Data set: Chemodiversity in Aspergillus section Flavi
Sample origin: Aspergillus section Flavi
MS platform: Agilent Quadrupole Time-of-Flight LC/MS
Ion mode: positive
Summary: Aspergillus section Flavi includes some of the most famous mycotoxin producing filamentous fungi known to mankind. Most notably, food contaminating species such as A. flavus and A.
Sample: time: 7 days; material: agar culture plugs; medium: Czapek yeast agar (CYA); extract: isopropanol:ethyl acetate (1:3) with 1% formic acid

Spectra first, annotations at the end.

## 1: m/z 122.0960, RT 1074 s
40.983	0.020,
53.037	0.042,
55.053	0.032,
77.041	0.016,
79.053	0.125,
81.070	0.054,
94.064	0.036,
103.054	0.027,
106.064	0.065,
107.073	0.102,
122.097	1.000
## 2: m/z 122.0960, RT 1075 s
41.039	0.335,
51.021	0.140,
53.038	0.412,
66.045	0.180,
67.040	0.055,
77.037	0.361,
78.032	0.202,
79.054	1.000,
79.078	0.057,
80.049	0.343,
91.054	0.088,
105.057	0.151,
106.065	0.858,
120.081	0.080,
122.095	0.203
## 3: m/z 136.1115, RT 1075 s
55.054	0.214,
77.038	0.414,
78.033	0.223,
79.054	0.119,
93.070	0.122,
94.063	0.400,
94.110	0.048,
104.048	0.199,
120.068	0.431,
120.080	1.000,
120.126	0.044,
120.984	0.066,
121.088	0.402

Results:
1 (122.0960): Ion formula C8H12N+; adduct and structure open.
Peak formulas, by exact mass: 122.097 precursor | 107.073 C7H9N+• | 106.064 C7H8N+ | 81.070 C6H9+ | 79.053 C6H7+ | 55.053 C4H7+
2 (122.0960): Ion C8H12N+, likely [M+H]+ of C8H11N; structure open. Likely class: Pyridines and derivatives.
Peak formulas, by exact mass: 122.095 precursor | 106.065 C7H8N+ | 91.054 C7H7+ | 80.049 C5H6N+ | 79.054 C6H7+ | 53.038 C4H5+ | 41.039 C3H5+
Possible structures for C8H11N [M+H]+ (probability): 2,4,6-Trimethylpyridine, Cc1cc(C)nc(C)c1, p=0.28 | 2,3,6-trimethylpyridine, Cc1ccc(C)c(C)n1, p=0.06 | 2,3,5-Trimethylpyridine, Cc1cnc(C)c(C)c1, p=0.04 | none of these, p=0.62
3 (136.1115): Ion formula C9H14N+; adduct and structure open.
Peak formulas, by exact mass: 121.088 C8H11N+• | 120.080 C8H10N+ | 93.070 C7H9+ | 79.054 C6H7+ | 78.033 C5H4N+ | 77.038 C6H5+ | 55.054 C4H7+
